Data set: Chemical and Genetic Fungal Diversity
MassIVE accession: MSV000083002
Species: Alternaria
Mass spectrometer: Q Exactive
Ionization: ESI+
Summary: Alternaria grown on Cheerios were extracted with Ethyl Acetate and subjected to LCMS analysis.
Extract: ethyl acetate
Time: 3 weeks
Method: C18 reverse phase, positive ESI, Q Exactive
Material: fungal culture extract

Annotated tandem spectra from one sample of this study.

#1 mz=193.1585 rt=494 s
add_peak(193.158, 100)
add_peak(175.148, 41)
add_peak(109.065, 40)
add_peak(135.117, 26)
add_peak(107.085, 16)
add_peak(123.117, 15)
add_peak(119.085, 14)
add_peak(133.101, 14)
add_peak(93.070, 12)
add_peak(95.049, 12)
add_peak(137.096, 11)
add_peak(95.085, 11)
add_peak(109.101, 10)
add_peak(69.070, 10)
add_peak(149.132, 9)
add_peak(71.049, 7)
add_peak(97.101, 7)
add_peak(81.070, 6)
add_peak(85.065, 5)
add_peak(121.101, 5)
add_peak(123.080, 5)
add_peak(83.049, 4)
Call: Ion formula C13H21O+; adduct and structure open. Estimated probability 1.00.
Peak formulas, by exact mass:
69.070 = C5H9+
71.049 = C4H7O+
81.070 = C6H9+
83.049 = C5H7O+
85.065 = C5H9O+
93.070 = C7H9+
95.049 = C6H7O+ (loss of C7H14)
95.085 = C7H11+ (loss of C6H10O)
97.101 = C7H13+ (loss of C6H8O)
107.085 = C8H11+ (loss of C5H10O)
109.065 = C7H9O+ (loss of C6H12)
109.101 = C8H13+ (loss of C5H8O)
119.085 = C9H11+ (loss of C4H10O)
123.080 = C8H11O+ (loss of C5H10)
123.117 = C9H15+ (loss of C4H6O)
133.101 = C10H13+ (loss of C3H8O)
135.117 = C10H15+ (loss of C3H6O)
137.096 = C9H13O+ (loss of C4H8)
149.132 = C11H17+ (loss of C2H4O)
175.148 = C13H19+ (loss of H2O)
193.158 = C13H21O+ (precursor)
Possible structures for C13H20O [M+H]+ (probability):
Ionone, CC(=O)C=CC1C(C)=CCCC1(C)C (0.39)
pseudoionone, CC(=O)C=CC=C(C)CCC=C(C)C (0.10)
7-methyl-4-propan-2-yl-1,3,3a,4,5,7a-hexahydroinden-2-one, CC1=CCC(C(C)C)C2CC(=O)CC12 (0.04)
not listed (0.47)

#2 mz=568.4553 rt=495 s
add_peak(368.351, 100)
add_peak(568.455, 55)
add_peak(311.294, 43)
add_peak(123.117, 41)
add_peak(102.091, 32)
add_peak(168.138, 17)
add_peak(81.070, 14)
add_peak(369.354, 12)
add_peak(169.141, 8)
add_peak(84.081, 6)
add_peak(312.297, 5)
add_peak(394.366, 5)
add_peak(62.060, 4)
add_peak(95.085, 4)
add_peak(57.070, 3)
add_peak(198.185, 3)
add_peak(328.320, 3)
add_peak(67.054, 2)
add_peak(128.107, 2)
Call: C33H62NO6+; most likely C33H61NO6 as [M+H]+. No structure assigned. Likely class: Fatty Acyls. Estimated probability 0.95.
Peak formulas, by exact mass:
62.060 = C2H8NO+
81.070 = C6H9+
84.081 = C5H10N+
95.085 = C7H11+
102.091 = C5H12NO+
123.117 = C9H15+
168.138 = C10H18NO+
311.294 = C20H39O2+
368.351 = C23H46NO2+
394.366 = C25H48NO2+
568.455 = C33H62NO6+ (precursor)
Possible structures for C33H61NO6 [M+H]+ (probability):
CCCCCCCCCCCCCCCCCC(=O)OCCN1C(C)(C)CC(OC(=O)CCC(=O)O)CC1(C)C (in silico) (0.22)
not listed (0.78)

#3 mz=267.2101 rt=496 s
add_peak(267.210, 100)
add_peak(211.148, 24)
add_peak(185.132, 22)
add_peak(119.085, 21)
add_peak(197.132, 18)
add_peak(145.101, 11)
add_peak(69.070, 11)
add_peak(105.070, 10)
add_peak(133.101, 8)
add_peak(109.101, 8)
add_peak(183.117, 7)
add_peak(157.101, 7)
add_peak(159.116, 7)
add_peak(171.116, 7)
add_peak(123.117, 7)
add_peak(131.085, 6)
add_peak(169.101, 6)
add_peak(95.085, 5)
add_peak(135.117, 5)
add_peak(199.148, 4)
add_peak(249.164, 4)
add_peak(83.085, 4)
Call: Ion formula C20H27+; adduct and structure open. Estimated probability 1.00.
Peak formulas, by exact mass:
69.070 = C5H9+
83.085 = C6H11+
95.085 = C7H11+
105.070 = C8H9+
109.101 = C8H13+
119.085 = C9H11+
123.117 = C9H15+
131.085 = C10H11+
133.101 = C10H13+
135.117 = C10H15+
145.101 = C11H13+
157.101 = C12H13+
159.116 = C12H15+
169.101 = C13H13+ (loss of C7H14)
171.116 = C13H15+ (loss of C7H12)
183.117 = C14H15+ (loss of C6H12)
185.132 = C14H17+ (loss of C6H10)
197.132 = C15H17+ (loss of C5H10)
199.148 = C15H19+ (loss of C5H8)
211.148 = C16H19+ (loss of C4H8)
267.210 = C20H27+ (precursor)

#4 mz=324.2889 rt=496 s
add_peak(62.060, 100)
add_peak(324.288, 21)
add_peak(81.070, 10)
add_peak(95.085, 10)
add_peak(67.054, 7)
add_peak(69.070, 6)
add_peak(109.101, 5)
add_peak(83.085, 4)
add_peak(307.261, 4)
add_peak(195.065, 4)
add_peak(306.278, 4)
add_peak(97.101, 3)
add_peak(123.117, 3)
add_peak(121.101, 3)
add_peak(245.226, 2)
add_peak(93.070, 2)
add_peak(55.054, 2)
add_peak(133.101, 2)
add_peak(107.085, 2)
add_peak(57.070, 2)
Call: [M+H]+ of NAE 18:2, C20H37NO2. Estimated probability 0.97.
Peak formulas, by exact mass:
62.060 = C2H8NO+
67.054 = C5H7+
69.070 = C5H9+
81.070 = C6H9+
83.085 = C6H11+
95.085 = C7H11+
109.101 = C8H13+
324.288 = C20H38NO2+ (precursor)

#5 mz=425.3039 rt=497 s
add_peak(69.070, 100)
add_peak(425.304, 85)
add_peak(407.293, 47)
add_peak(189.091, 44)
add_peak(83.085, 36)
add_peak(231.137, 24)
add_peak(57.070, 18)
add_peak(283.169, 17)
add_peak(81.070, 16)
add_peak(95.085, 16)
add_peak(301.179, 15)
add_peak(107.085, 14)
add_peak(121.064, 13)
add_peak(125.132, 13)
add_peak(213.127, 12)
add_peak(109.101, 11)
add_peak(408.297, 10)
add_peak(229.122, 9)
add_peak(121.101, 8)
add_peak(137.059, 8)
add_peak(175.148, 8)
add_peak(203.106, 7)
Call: Ion formula C28H41O3+; adduct and structure open. Estimated probability 1.00.
Peak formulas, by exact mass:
57.070 = C4H9+
69.070 = C5H9+
81.070 = C6H9+
83.085 = C6H11+
95.085 = C7H11+
107.085 = C8H11+
109.101 = C8H13+
121.064 = C8H9O+
125.132 = C9H17+
137.059 = C8H9O2+
175.148 = C13H19+
189.091 = C12H13O2+
203.106 = C13H15O2+
213.127 = C15H17O+
229.122 = C15H17O2+
231.137 = C15H19O2+
283.169 = C19H23O2+
301.179 = C19H25O3+
407.293 = C28H39O2+ (loss of H2O)
425.304 = C28H41O3+ (precursor)

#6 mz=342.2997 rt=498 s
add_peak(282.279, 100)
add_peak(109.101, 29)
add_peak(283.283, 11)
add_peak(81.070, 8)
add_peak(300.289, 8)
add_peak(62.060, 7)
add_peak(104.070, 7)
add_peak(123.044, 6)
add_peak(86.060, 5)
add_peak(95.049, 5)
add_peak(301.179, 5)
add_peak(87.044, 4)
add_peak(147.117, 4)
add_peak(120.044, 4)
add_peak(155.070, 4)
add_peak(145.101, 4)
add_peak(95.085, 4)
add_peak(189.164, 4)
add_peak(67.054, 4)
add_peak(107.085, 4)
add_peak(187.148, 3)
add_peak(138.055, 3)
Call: C20H40NO3+; most likely C20H39NO3 as [M+H]+. No structure assigned. Estimated probability 0.97.
Peak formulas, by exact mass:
62.060 = C2H8NO+
81.070 = C6H9+
86.060 = C4H8NO+
87.044 = C4H7O2+
95.049 = C6H7O+
104.070 = C4H10NO2+
109.101 = C8H13+
123.044 = C7H7O2+
147.117 = C11H15+
155.070 = C8H11O3+
282.279 = C18H36NO+ (loss of C2H4O2)
300.289 = C18H38NO2+ (loss of C2H2O)
Possible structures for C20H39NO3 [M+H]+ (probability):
2-(hexadecanoylamino)ethyl acetate, CCCCCCCCCCCCCCCC(=O)NCCOC(C)=O (0.25)
not listed (0.75)

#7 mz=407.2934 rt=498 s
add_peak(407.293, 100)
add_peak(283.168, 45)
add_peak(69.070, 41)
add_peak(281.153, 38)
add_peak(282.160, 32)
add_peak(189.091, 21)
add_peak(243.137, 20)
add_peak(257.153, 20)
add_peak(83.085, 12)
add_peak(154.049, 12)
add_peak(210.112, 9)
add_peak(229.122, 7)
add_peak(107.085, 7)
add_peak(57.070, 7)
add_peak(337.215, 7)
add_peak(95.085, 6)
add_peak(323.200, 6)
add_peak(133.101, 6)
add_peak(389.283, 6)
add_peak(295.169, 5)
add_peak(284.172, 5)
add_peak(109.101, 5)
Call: Ion formula C28H39O2+; adduct and structure open. Estimated probability 0.93.
Peak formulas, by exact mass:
57.070 = C4H9+
69.070 = C5H9+
83.085 = C6H11+
95.085 = C7H11+
107.085 = C8H11+
109.101 = C8H13+
133.101 = C10H13+
189.091 = C12H13O2+
229.122 = C15H17O2+
243.137 = C16H19O2+
257.153 = C17H21O2+
281.153 = C19H21O2+
282.160 = C19H22O2+•
283.168 = C19H23O2+
295.169 = C20H23O2+
323.200 = C22H27O2+ (loss of C6H12)
337.215 = C23H29O2+ (loss of C5H10)
389.283 = C28H37O+ (loss of H2O)
407.293 = C28H39O2+ (precursor)

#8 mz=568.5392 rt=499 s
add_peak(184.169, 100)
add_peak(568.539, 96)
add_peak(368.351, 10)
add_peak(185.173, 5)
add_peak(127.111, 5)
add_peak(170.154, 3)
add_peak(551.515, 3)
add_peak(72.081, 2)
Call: Formula only (level 4): C34H69N3O3, [M+H]+.
Peak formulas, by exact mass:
127.111 = C8H15O+
184.169 = C11H22NO+
368.351 = C23H46NO2+
568.539 = C34H70N3O3+ (precursor)

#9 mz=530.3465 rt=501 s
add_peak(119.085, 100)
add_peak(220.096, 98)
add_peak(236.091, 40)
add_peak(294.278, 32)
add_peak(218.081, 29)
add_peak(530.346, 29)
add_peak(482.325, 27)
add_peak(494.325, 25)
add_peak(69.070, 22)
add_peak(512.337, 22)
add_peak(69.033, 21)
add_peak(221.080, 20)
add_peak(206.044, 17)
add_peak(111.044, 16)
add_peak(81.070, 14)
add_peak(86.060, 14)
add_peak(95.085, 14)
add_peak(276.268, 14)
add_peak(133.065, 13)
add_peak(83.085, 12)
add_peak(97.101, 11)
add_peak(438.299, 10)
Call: Tentative composition C31H48NO6+. Estimated probability 0.89.
Peak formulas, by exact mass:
69.033 = C4H5O+
69.070 = C5H9+
81.070 = C6H9+
83.085 = C6H11+
86.060 = C4H8NO+
95.085 = C7H11+
97.101 = C7H13+
111.044 = C6H7O2+
119.085 = C9H11+
133.065 = C9H9O+
206.044 = C10H8NO4+
218.081 = C12H12NO3+
220.096 = C12H14NO3+
221.080 = C12H13O4+
236.091 = C12H14NO4+
276.268 = C19H34N+
294.278 = C19H36NO+
438.299 = C28H40NO3+ (loss of C3H8O3)
482.325 = C30H44NO4+ (loss of CH4O2)
494.325 = C31H44NO4+ (loss of 2 H2O)
512.337 = C31H46NO5+ (loss of H2O)
530.346 = C31H48NO6+ (precursor)

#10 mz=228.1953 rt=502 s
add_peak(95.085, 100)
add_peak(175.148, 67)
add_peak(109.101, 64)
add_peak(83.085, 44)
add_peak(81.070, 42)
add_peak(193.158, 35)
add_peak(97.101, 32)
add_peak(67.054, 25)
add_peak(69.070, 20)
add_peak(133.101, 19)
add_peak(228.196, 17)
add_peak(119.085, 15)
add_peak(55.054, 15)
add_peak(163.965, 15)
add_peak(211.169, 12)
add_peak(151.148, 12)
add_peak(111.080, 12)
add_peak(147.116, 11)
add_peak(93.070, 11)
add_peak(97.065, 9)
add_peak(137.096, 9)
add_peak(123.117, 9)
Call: Ion formula C13H26NO2+; adduct and structure open. Likely class: Fatty Acyls. Estimated probability 1.00.
Peak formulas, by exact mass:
55.054 = C4H7+
67.054 = C5H7+
69.070 = C5H9+
81.070 = C6H9+
83.085 = C6H11+
93.070 = C7H9+
95.085 = C7H11+
97.065 = C6H9O+
97.101 = C7H13+
109.101 = C8H13+
111.080 = C7H11O+
119.085 = C9H11+
123.117 = C9H15+
133.101 = C10H13+ (loss of C3H13NO2)
147.116 = C11H15+ (loss of C2H11NO2)
151.148 = C11H19+ (loss of C2H7NO2)
175.148 = C13H19+ (loss of 2 H2O + NH3)
193.158 = C13H21O+ (loss of H2O + NH3)
211.169 = C13H23O2+ (loss of NH3)
228.196 = C13H26NO2+ (precursor)

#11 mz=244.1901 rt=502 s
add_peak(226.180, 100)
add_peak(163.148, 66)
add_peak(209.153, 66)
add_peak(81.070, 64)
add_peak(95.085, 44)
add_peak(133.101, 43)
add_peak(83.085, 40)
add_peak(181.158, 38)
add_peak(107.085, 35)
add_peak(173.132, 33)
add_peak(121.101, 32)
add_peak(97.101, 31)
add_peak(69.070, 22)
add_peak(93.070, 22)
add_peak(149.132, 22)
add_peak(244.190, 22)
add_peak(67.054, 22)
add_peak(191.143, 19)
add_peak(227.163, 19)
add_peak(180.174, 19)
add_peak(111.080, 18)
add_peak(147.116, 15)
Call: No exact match. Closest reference: Brassylic acid, O=C(O)CCCCCCCCCCCC(=O)O ([M+H]+ 245.1747), shifted by -0.9840 (+HN -O). Formula C13H25NO3, [M+H]+. Reads as O replaced by NH (such as acid to amide). The link is tentative.
Peak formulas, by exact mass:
67.054 = C5H7+
69.070 = C5H9+
81.070 = C6H9+
83.085 = C6H11+
93.070 = C7H9+
95.085 = C7H11+
97.101 = C7H13+
107.085 = C8H11+
111.080 = C7H11O+
147.116 = C11H15+ (loss of C2H11NO3)
149.132 = C11H17+ (loss of C2H9NO3)
163.148 = C12H19+ (loss of CH7NO3)
173.132 = C13H17+ (loss of H9NO3)
180.174 = C12H22N+ (loss of CH2O2 + H2O)
181.158 = C12H21O+ (loss of CH5NO2)
191.143 = C13H19O+ (loss of 2 H2O + NH3)
209.153 = C13H21O2+ (loss of H2O + NH3)
226.180 = C13H24NO2+ (loss of H2O)
227.163 = C13H23O3+ (loss of NH3)
244.190 = C13H26NO3+ (precursor)

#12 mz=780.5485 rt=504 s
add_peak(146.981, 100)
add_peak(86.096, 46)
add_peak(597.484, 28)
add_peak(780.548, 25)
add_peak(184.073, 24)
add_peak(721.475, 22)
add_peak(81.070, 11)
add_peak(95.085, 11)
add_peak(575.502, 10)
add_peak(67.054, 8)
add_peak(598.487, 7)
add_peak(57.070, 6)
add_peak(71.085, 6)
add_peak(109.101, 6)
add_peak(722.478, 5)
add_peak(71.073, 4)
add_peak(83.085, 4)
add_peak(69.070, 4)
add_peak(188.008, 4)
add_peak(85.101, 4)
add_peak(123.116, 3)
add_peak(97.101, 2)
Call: C42H80NNaO8P+; most likely C42H80NO8P as [M+Na]+. No structure assigned. Likely class: Glycerophospholipids. Estimated probability 0.96.
Peak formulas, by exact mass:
57.070 = C4H9+
67.054 = C5H7+
71.085 = C5H11+
81.070 = C6H9+
83.085 = C6H11+
86.096 = C5H12N+
95.085 = C7H11+
109.101 = C8H13+
146.981 = C2H5NaO4P+
721.475 = C39H71NaO8P+ (loss of C3H9N)
780.548 = C42H80NNaO8P+ (precursor)

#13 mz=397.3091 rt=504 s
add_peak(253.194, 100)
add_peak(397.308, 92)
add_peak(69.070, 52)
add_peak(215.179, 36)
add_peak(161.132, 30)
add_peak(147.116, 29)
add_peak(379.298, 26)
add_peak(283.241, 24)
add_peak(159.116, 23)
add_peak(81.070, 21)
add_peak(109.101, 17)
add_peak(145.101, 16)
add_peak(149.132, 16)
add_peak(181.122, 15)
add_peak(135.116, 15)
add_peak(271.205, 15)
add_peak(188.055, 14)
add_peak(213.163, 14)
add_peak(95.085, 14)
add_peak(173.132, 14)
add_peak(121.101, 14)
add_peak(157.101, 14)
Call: Ion formula C27H41O2+; adduct and structure open. Estimated probability 1.00.
Peak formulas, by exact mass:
69.070 = C5H9+
81.070 = C6H9+
95.085 = C7H11+
109.101 = C8H13+
135.116 = C10H15+
145.101 = C11H13+
147.116 = C11H15+
149.132 = C11H17+
157.101 = C12H13+
159.116 = C12H15+
161.132 = C12H17+
173.132 = C13H17+
181.122 = C11H17O2+
213.163 = C16H21+
215.179 = C16H23+
253.194 = C19H25+
271.205 = C19H27O+
283.241 = C21H31+
379.298 = C27H39O+ (loss of H2O)
397.308 = C27H41O2+ (precursor)

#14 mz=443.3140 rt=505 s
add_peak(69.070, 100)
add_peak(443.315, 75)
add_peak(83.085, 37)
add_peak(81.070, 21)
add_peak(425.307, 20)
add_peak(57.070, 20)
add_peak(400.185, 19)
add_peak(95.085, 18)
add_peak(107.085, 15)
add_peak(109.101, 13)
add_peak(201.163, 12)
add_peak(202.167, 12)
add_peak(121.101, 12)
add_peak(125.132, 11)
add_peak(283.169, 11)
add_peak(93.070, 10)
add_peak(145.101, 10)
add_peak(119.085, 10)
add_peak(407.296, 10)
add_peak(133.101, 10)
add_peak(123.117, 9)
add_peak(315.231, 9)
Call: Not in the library, but it fragments like Ergosterol peroxide (CC(C)C(C)C=CC(C)C1CCC2C1(C)CCC1C23C=CC2(CC(O)CCC12C)OO3) offset by +13.9793 = +O -H2. That gives C28H42O4 ([M+H]+). The scaffold is a hypothesis.
Peak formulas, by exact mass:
57.070 = C4H9+
69.070 = C5H9+
81.070 = C6H9+
83.085 = C6H11+
93.070 = C7H9+
95.085 = C7H11+
107.085 = C8H11+
109.101 = C8H13+
119.085 = C9H11+
123.117 = C9H15+
133.101 = C10H13+
145.101 = C11H13+
283.169 = C19H23O2+
443.315 = C28H43O4+ (precursor)

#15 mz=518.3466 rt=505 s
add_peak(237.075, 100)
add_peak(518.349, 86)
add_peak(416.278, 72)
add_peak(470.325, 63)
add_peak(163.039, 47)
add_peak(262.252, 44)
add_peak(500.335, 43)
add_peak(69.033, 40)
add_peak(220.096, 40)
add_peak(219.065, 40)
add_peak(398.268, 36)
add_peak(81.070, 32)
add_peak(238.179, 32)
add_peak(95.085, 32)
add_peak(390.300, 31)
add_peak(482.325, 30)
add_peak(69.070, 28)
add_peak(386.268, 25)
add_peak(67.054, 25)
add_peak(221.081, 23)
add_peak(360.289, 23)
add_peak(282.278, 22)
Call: Ion formula C30H48NO6+; adduct and structure open. Estimated probability 0.91.
Peak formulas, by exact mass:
67.054 = C5H7+
69.033 = C4H5O+
69.070 = C5H9+
81.070 = C6H9+
95.085 = C7H11+
163.039 = C9H7O3+
219.065 = C12H11O4+
220.096 = C12H14NO3+
221.081 = C12H13O4+
237.075 = C12H13O5+
238.179 = C14H24NO2+
262.252 = C18H32N+
282.278 = C18H36NO+
360.289 = C23H38NO2+
386.268 = C24H36NO3+
390.300 = C24H40NO3+
398.268 = C25H36NO3+
416.278 = C25H38NO4+
470.325 = C29H44NO4+ (loss of CH4O2)
482.325 = C30H44NO4+ (loss of 2 H2O)
500.335 = C30H46NO5+ (loss of H2O)
518.349 = C30H48NO6+ (precursor)

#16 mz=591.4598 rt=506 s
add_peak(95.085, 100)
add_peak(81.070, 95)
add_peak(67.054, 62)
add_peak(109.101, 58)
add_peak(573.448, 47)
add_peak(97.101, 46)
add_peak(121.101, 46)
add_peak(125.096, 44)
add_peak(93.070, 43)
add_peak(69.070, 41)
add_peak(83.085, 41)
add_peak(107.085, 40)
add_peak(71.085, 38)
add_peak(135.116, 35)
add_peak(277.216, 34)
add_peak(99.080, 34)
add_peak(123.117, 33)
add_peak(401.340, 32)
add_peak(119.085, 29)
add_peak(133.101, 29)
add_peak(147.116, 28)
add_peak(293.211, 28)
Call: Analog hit: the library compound | CC(=O)OC(C)(C)C1CCC(C)(C2CCC3(C)C2CCC2C4(C)CCC(O)C(C)(C)C4CCC23C)O1 | [M+H]+ | delta +88.0524 | +C4H8O2. Formula C36H62O6, [M+H]+. The scaffold is a hypothesis.
Peak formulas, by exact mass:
67.054 = C5H7+
69.070 = C5H9+
81.070 = C6H9+
83.085 = C6H11+
93.070 = C7H9+
95.085 = C7H11+
97.101 = C7H13+
99.080 = C6H11O+
107.085 = C8H11+
109.101 = C8H13+
119.085 = C9H11+
123.117 = C9H15+
133.101 = C10H13+
135.116 = C10H15+
147.116 = C11H15+
277.216 = C18H29O2+
293.211 = C18H29O3+

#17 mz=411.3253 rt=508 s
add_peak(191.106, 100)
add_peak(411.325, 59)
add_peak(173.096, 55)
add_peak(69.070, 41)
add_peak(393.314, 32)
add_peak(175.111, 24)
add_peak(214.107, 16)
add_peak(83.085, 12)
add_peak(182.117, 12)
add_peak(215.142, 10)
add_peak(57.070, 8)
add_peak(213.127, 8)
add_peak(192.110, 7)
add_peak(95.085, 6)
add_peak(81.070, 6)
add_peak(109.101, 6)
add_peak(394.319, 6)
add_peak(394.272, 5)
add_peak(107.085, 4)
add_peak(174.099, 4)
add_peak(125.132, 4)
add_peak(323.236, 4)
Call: Ion formula C28H43O2+; adduct and structure open. Estimated probability 0.98.
Peak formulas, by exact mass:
57.070 = C4H9+
69.070 = C5H9+
81.070 = C6H9+
83.085 = C6H11+
95.085 = C7H11+
107.085 = C8H11+
109.101 = C8H13+
125.132 = C9H17+
173.096 = C12H13O+
175.111 = C12H15O+
191.106 = C12H15O2+
213.127 = C15H17O+
215.142 = C15H19O+
393.314 = C28H41O+ (loss of H2O)
411.325 = C28H43O2+ (precursor)

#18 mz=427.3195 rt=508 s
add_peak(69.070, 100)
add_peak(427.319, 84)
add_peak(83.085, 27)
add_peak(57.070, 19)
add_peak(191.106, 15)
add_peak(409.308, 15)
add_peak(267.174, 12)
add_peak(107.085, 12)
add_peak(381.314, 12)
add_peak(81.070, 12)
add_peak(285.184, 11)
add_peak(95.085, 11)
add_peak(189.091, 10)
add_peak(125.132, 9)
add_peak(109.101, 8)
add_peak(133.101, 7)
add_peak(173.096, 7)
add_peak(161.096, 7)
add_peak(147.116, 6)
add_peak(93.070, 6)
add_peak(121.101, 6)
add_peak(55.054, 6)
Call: Level 3: related to the [M+H]+ ion of Ergosterol peroxide, CC(C)C(C)C=CC(C)C1CCC2C1(C)CCC1C23C=CC2(CC(O)CCC12C)OO3, with -H2 (-2.0157 Da). Ion C28H43O3+, neutral C28H42O3. Treat the relationship as a lead only.
Peak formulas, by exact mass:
55.054 = C4H7+
57.070 = C4H9+
69.070 = C5H9+
81.070 = C6H9+
83.085 = C6H11+
93.070 = C7H9+
95.085 = C7H11+
107.085 = C8H11+
109.101 = C8H13+
133.101 = C10H13+
147.116 = C11H15+
161.096 = C11H13O+
173.096 = C12H13O+
189.091 = C12H13O2+
191.106 = C12H15O2+
267.174 = C19H23O+
427.319 = C28H43O3+ (precursor)

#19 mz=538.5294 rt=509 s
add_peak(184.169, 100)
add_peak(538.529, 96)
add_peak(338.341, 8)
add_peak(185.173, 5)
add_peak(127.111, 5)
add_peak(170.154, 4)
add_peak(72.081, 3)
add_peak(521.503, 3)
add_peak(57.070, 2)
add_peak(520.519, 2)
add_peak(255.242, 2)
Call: C33H68N3O2+; most likely C33H67N3O2 as [M+H]+. No structure assigned. Estimated probability 0.96.
Peak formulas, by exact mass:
127.111 = C8H15O+
184.169 = C11H22NO+
338.341 = C22H44NO+
538.529 = C33H68N3O2+ (precursor)
Possible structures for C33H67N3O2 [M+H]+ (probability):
CCCCCCCCCCCCCCCCCC(=O)NCCCCNCCCNC(=O)CCCCCCC (in silico) (0.18)
not listed (0.82)

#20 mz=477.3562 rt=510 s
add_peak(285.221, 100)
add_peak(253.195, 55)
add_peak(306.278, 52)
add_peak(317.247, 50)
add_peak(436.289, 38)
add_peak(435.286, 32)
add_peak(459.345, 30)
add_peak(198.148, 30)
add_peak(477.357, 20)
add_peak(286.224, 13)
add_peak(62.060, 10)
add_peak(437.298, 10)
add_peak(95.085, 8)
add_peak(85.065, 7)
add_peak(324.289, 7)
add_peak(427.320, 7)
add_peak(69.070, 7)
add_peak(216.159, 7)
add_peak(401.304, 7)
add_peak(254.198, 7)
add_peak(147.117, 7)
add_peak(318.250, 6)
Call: C29H49O5+; most likely C29H48O5 as [M+H]+. No structure assigned. Estimated probability 0.96.
Peak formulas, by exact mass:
69.070 = C5H9+
85.065 = C5H9O+
95.085 = C7H11+
147.117 = C11H15+
253.195 = C19H25+
285.221 = C20H29O+
317.247 = C21H33O2+
401.304 = C26H41O3+ (loss of C3H8O2)
427.320 = C28H43O3+ (loss of CH6O2)
459.345 = C29H47O4+ (loss of H2O)
477.357 = C29H49O5+ (precursor)
